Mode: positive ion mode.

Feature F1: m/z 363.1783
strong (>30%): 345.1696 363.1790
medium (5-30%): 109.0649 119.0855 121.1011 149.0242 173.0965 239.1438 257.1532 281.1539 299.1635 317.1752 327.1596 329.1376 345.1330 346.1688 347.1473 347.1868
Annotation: The ion is C20H27O6+. RT = 6.3 min.
Peak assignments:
109.0649 C7H9O+
119.0855 C9H11+
121.1011 C9H13+
149.0242 C8H5O3+
173.0965 C12H13O+ (loss of C8H14O5)
239.1438 C17H19O+ (loss of C3H8O5)
257.1532 C17H21O2+ (loss of C3H6O4)
281.1539 C19H21O2+ (loss of CH6O4)
299.1635 C19H23O3+ (loss of CH2O2 + H2O)
317.1752 C19H25O4+ (loss of CH2O2)
327.1596 C20H23O4+ (loss of 2 H2O)
329.1376 C19H21O5+ (loss of CH6O)
345.1696 C20H25O5+ (loss of H2O)
347.1473 C19H23O6+ (loss of CH4)
363.1790 C20H27O6+ (precursor)

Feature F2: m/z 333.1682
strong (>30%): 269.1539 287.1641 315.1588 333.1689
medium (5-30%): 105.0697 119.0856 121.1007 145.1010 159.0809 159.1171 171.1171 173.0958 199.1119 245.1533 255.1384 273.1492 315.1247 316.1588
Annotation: Ion formula probably C19H25O5+. RT = 6.1 min.
Peak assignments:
105.0697 C8H9+
119.0856 C9H11+
121.1007 C9H13+
145.1010 C11H13+ (loss of C8H12O5)
159.0809 C11H11O+ (loss of C8H14O4)
159.1171 C12H15+ (loss of C7H10O5)
171.1171 C13H15+ (loss of C6H10O5)
173.0958 C12H13O+ (loss of C7H12O4)
199.1119 C14H15O+ (loss of C5H10O4)
245.1533 C16H21O2+ (loss of C3H4O3)
255.1384 C17H19O2+ (loss of C2H6O3)
269.1539 C18H21O2+ (loss of CH2O2 + H2O)
273.1492 C17H21O3+ (loss of C2H4O2)
287.1641 C18H23O3+ (loss of CH2O2)
315.1588 C19H23O4+ (loss of H2O)
333.1689 C19H25O5+ (precursor)

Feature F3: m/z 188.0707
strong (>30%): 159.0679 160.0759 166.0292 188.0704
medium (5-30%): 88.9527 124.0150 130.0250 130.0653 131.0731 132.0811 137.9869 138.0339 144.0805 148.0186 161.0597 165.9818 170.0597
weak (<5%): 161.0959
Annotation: The ion is C11H10NO2+. RT = 6.0 min.
Peak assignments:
130.0653 C9H8N+ (loss of C2H2O2)
131.0731 C9H9N+•
132.0811 C9H10N+ (loss of C2O2)
144.0805 C10H10N+ (loss of CO2)
159.0679 C10H9NO+•
160.0759 C10H10NO+ (loss of CO)
161.0597 C10H9O2+ (loss of HCN)
170.0597 C11H8NO+ (loss of H2O)
188.0704 C11H10NO2+ (precursor)

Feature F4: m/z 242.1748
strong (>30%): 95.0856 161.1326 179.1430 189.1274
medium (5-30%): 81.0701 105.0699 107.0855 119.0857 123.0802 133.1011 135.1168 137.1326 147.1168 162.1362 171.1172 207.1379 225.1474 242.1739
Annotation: The ion is C13H24NO3+. RT = 6.5 min.
Peak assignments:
81.0701 C6H9+ (loss of C7H15NO3)
95.0856 C7H11+ (loss of C6H13NO3)
105.0699 C8H9+ (loss of C5H15NO3)
107.0855 C8H11+ (loss of C5H13NO3)
119.0857 C9H11+ (loss of C4H13NO3)
123.0802 C8H11O+ (loss of C5H13NO2)
133.1011 C10H13+ (loss of C3H11NO3)
135.1168 C10H15+ (loss of C3H9NO3)
137.1326 C10H17+ (loss of C3H7NO3)
147.1168 C11H15+ (loss of C2H9NO3)
161.1326 C12H17+ (loss of CH7NO3)
171.1172 C13H15+ (loss of H9NO3)
179.1430 C12H19O+ (loss of CH5NO2)
189.1274 C13H17O+ (loss of 2 H2O + NH3)
207.1379 C13H19O2+ (loss of H2O + NH3)
225.1474 C13H21O3+ (loss of NH3)
242.1739 C13H24NO3+ (precursor)

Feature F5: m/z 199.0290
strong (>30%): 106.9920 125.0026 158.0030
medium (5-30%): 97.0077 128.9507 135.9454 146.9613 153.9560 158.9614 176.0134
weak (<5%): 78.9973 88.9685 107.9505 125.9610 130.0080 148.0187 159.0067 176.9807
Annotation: Unknown. RT = 6.2 min

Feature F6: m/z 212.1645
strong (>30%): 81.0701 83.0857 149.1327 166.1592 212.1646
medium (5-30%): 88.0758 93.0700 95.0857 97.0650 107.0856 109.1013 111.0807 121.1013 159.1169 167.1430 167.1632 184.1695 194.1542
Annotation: The ion is C12H22NO2+. RT = 6.7 min.
Peak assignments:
81.0701 C6H9+ (loss of C6H13NO2)
83.0857 C6H11+ (loss of C6H11NO2)
88.0758 C4H10NO+ (loss of C8H12O)
93.0700 C7H9+ (loss of C5H13NO2)
95.0857 C7H11+ (loss of C5H11NO2)
97.0650 C6H9O+ (loss of C6H13NO)
107.0856 C8H11+ (loss of C4H11NO2)
109.1013 C8H13+ (loss of C4H9NO2)
111.0807 C7H11O+ (loss of C5H11NO)
121.1013 C9H13+ (loss of C3H9NO2)
149.1327 C11H17+ (loss of CH5NO2)
159.1169 C12H15+ (loss of 2 H2O + NH3)
166.1592 C11H20N+ (loss of CH2O2)
167.1430 C11H19O+ (loss of CH3NO)
184.1695 C11H22NO+ (loss of CO)
194.1542 C12H20NO+ (loss of H2O)
212.1646 C12H22NO2+ (precursor)

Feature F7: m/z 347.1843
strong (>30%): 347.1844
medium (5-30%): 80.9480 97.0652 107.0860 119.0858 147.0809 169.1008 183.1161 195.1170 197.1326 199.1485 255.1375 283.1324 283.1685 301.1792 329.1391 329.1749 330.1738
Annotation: The ion is C20H27O5+. RT = 6.6 min.
Peak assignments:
97.0652 C6H9O+
107.0860 C8H11+
119.0858 C9H11+
147.0809 C10H11O+
169.1008 C13H13+ (loss of C7H14O5)
183.1161 C14H15+ (loss of C6H12O5)
195.1170 C15H15+ (loss of C5H12O5)
197.1326 C15H17+ (loss of C5H10O5)
199.1485 C15H19+ (loss of C5H8O5)
255.1375 C17H19O2+ (loss of C3H8O3)
283.1324 C18H19O3+ (loss of C2H8O2)
283.1685 C19H23O2+ (loss of CH2O2 + H2O)
301.1792 C19H25O3+ (loss of CH2O2)
329.1749 C20H25O4+ (loss of H2O)
347.1844 C20H27O5+ (precursor)

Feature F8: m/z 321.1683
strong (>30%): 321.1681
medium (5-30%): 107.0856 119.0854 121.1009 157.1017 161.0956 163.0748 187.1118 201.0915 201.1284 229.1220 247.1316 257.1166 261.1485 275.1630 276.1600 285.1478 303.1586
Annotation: The ion is C18H25O5+. RT = 6.3 min.
Peak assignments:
107.0856 C8H11+
119.0854 C9H11+
121.1009 C9H13+
157.1017 C12H13+ (loss of C6H12O5)
161.0956 C11H13O+ (loss of C7H12O4)
163.0748 C10H11O2+ (loss of C8H14O3)
187.1118 C13H15O+ (loss of C5H10O4)
201.0915 C13H13O2+ (loss of C5H12O3)
201.1284 C14H17O+ (loss of C4H8O4)
229.1220 C15H17O2+ (loss of C3H8O3)
247.1316 C15H19O3+ (loss of C3H6O2)
257.1166 C16H17O3+ (loss of C2H8O2)
261.1485 C16H21O3+ (loss of C2H4O2)
275.1630 C17H23O3+ (loss of CH2O2)
285.1478 C18H21O3+ (loss of 2 H2O)
303.1586 C18H23O4+ (loss of H2O)
321.1681 C18H25O5+ (precursor)

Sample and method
Source given for the study: environmental samples
Instrument: Q Exactive
Preparation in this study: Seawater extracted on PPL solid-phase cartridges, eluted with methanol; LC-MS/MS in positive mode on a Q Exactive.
Method: positive mode
Extract: PPL solid-phase extraction
Material: seawater dissolved organic matter
Dataset: Marine DOM Hawaii K-Bay Survey
Keywords: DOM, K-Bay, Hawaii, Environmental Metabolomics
